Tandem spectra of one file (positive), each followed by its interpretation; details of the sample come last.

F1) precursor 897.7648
BIG PEAKS [40-100%]: 67.0550 [C5H7+] 81.0705 [C6H9+] 84.0813 [C5H10N+] 102.0917 [C5H12NO+] 123.1169 [C9H15+] 202.1069 [C9H16NO4+] | MID-SIZE PEAKS [10-40%]: 69.0705 [C5H9+] 79.0548 [C6H7+] 82.0738 91.0544 [C7H7+] 93.0703 [C7H9+] 95.0860 [C7H11+] 145.0494 [C6H9O4+] 283.2623 311.2933 340.3209 [C21H42NO2+] 368.3520 [C23H46NO2+] 598.4854 [C38H64NO4+] 599.4947 [C38H65NO4+•] 600.4989 [C38H66NO4+] 601.5069 [C38H67NO4+•] 602.5111
What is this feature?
Ion formula C56H101N2O6+; adduct and structure open. This ion alone may not settle the call. Confidence 0.93. It comes off at 15.3 min. CE 40.

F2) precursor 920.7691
BIG PEAKS [40-100%]: 67.0550 [C5H7+] 79.0548 [C6H7+] 81.0705 [C6H9+] 91.0547 [C7H7+] 93.0703 [C7H9+] 95.0860 [C7H11+] 573.4867 [C37H65O4+] 623.5026 [C41H67O4+] 649.5183 [C43H69O4+] | MID-SIZE PEAKS [10-40%]: 69.0706 [C5H9+] 84.0813 102.0917 105.0702 [C8H9+] 107.0858 [C8H11+] 109.1014 [C8H13+] 119.0856 [C9H11+] 121.1013 [C9H13+] 123.1169 [C9H15+] 131.0855 [C10H11+] 202.1070 [C9H16NO4+] 340.3202 [C21H42NO2+] 599.5027 [C39H67O4+]
What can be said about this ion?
Ion formula C59H102NO6+; adduct and structure open. Class: Glycerolipids. Confidence 1.00. It comes off at 15.4 min. CE 40.

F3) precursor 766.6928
BIG PEAKS [40-100%]: 95.0860 [C7H11+] 102.1281 493.4245 [C31H57O4+] 521.4550 | MID-SIZE PEAKS [10-40%]: 55.0551 [C4H7+] 57.0708 [C4H9+] 67.0550 [C5H7+] 69.0706 [C5H9+] 71.0862 [C5H11+] 81.0705 [C6H9+] 83.0862 [C6H11+] 85.1017 [C6H13+] 88.1126 103.1312 109.1017 [C8H13+] 121.1013 [C9H13+] 467.4078 495.4400 [C31H59O4+] 549.4877 [C35H65O4+] 577.5176 [C37H69O4+] | SMALL PEAKS [0-10%]: 60.0815 79.0548 [C6H7+]
Identity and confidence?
Ion formula C47H92NO6+; adduct and structure open. Class: Glycerolipids. Confidence 0.99. It comes off at 15.5 min. CE 40.

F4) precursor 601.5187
BIG PEAKS [40-100%]: 67.0550 [C5H7+] 81.0704 [C6H9+] 95.0859 [C7H11+] 601.5182 [C39H69O4+ precursor] | MID-SIZE PEAKS [10-40%]: 55.0551 [C4H7+] 69.0706 [C5H9+] 79.0548 [C6H7+] 83.0861 [C6H11+] 91.0546 [C7H7+] 93.0703 [C7H9+] 97.1015 [C7H13+] 107.0857 [C8H11+] 109.1014 [C8H13+] 121.1012 [C9H13+] | SMALL PEAKS [0-10%]: 53.0395 [C4H5+] 57.0707 [C4H9+] 105.0702 [C8H9+] 123.1169 [C9H15+] 135.1167 [C10H15+] 149.1323 [C11H17+] 263.2363 265.2516
Best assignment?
Ion formula C39H69O4+; adduct and structure open. Class: Glycerolipids. Confidence 0.99. It comes off at 15.5 min. CE 40.

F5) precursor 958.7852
BIG PEAKS [40-100%]: 67.0549 [C5H7+] 79.0547 [C6H7+] 81.0705 [C6H9+] 91.0546 [C7H7+] 93.0702 [C7H9+] 95.0859 [C7H11+] 613.5176 [C40H69O4+] | MID-SIZE PEAKS [10-40%]: 69.0705 [C5H9+] 83.0860 [C6H11+] 88.1125 102.1278 105.0701 [C8H9+] 107.0855 [C8H11+] 109.1016 [C8H13+] 117.0701 [C9H9+] 119.0856 [C9H11+] 121.1012 [C9H13+] 131.0854 [C10H11+] 133.1011 [C10H13+] 145.1011 [C11H13+] 149.1319 673.5152
What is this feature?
Ion formula C62H104NO6+; adduct and structure open. Class: Glycerolipids. Confidence 0.98. It comes off at 15.5 min. CE 40.

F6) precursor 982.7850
BIG PEAKS [40-100%]: 102.1281 | MID-SIZE PEAKS [10-40%]: 85.1017 [C6H13+] 103.1313 | SMALL PEAKS [0-10%]: 86.1050 637.5180
What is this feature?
Ion formula C64H104NO6+; adduct and structure open. Class: Glycerolipids. Confidence 0.95. It comes off at 15.6 min. CE 40.

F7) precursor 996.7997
BIG PEAKS [40-100%]: 79.0548 [C6H7+] 91.0547 [C7H7+] 651.5347 [C43H71O4+] | MID-SIZE PEAKS [10-40%]: 69.0706 [C5H9+] 81.0705 [C6H9+] 88.1126 93.0703 [C7H9+] 95.0860 [C7H11+] 105.0702 [C8H9+] 107.0857 [C8H11+] 109.1016 [C8H13+] 117.0701 [C9H9+] 119.0856 [C9H11+] 121.1014 [C9H13+] 129.0698 [C10H9+] 131.0855 [C10H11+] 133.1009 [C10H13+] 143.0853 [C11H11+] 145.1010 [C11H13+] 649.5188 [C43H69O4+] | SMALL PEAKS [0-10%]: 159.1164 [C12H15+] 695.5018 [C47H67O4+]
What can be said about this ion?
Ion formula probably C65H106NO6+. It comes off at 15.7 min. CE 40.

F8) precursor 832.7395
BIG PEAKS [40-100%]: 67.0551 [C5H7+] 69.0707 [C5H9+] 81.0705 [C6H9+] 95.0860 [C7H11+] 184.0730 [C9H12O4+•] 535.4745 [C34H63O4+] 561.4870 [C36H65O4+] 573.4892 [C37H65O4+] | MID-SIZE PEAKS [10-40%]: 71.0861 [C5H11+] 79.0548 [C6H7+] 83.0860 [C6H11+] 88.1125 [C5H14N+] 93.0702 [C7H9+] 97.1016 [C7H13+] 109.1014 [C8H13+] 121.1012 [C9H13+] 135.1171 [C10H15+] 533.4545 547.4692 559.4723 [C36H63O4+] 575.5046 [C37H67O4+] 587.5032 [C38H67O4+]
What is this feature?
Formula only (level 4): ion C52H98NO6+; adduct uncertain. It comes off at 15.7 min. CE 40.

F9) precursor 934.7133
BIG PEAKS [40-100%]: 67.0550 [C5H7+] 81.0705 [C6H9+] 589.5183 | MID-SIZE PEAKS [10-40%]: 69.0706 [C5H9+] 79.0548 [C6H7+] 83.0861 [C6H11+] 91.0547 [C7H7+] 93.0703 [C7H9+] 95.0860 [C7H11+] 105.0701 [C8H9+] 107.0858 [C8H11+] 109.1015 [C8H13+] 117.0700 [C9H9+] 119.0857 [C9H11+] 121.1013 [C9H13+] 131.0855 [C10H11+] 135.1165 [C10H15+] 635.5030 637.5182 649.5174 | SMALL PEAKS [0-10%]: 97.1016 [C7H13+] 123.1171 [C9H15+]
Identity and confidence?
Formula only (level 4): ion C51H100NO13+; adduct uncertain. It comes off at 15.7 min. CE 40.

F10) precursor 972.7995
BIG PEAKS [40-100%]: 79.0548 [C6H7+] 81.0704 [C6H9+] 91.0546 [C7H7+] 93.0703 [C7H9+] 95.0859 [C7H11+] 105.0701 [C8H9+] 627.5339 [C41H71O4+] 649.5182 [C43H69O4+] | MID-SIZE PEAKS [10-40%]: 69.0706 [C5H9+] 107.0857 [C8H11+] 109.1013 [C8H13+] 117.0699 [C9H9+] 119.0856 [C9H11+] 121.1012 [C9H13+] 129.0699 [C10H9+] 131.0854 [C10H11+] 133.1010 [C10H13+] 135.1166 [C10H15+] 145.1009 [C11H13+] 339.2884 623.5020 [C41H67O4+] 699.5328
Identity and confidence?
Ion formula probably C63H106NO6+. It comes off at 15.8 min. CE 40.

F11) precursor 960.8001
BIG PEAKS [40-100%]: 67.0550 [C5H7+] 81.0705 [C6H9+] 91.0547 [C7H7+] 95.0860 [C7H11+] 615.5341 [C40H71O4+] | MID-SIZE PEAKS [10-40%]: 69.0706 [C5H9+] 79.0549 [C6H7+] 83.0861 [C6H11+] 93.0703 [C7H9+] 102.1278 105.0703 [C8H9+] 107.0858 [C8H11+] 109.1013 [C8H13+] 117.0698 [C9H9+] 119.0856 [C9H11+] 121.1010 [C9H13+] 131.0854 [C10H11+] 133.1011 [C10H13+] 135.1172 [C10H15+] 145.1006 647.5017 663.5328
What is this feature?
Ion formula C62H106NO6+; adduct and structure open. Class: Glycerolipids. Confidence 0.99. It comes off at 15.8 min. CE 40.

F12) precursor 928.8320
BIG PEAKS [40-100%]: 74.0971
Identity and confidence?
Ion formula C59H110NO6+; adduct and structure open. Class: Glycerolipids. Confidence 0.92. It comes off at 15.8 min. CE 40.

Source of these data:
Species: Mus musculus
Acquired on: Thermo Q Exactive Plus Orbitrap
Study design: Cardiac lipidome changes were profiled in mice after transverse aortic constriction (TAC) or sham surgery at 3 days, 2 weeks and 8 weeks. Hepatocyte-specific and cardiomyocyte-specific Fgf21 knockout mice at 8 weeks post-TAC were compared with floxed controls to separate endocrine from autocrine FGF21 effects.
Sample: treatment: transverse aortic constriction; genotype: Fgf21 floxed control (wild type); method: positive ion mode, reversed phase C18; material: heart; time: 3 days post-surgery
Study: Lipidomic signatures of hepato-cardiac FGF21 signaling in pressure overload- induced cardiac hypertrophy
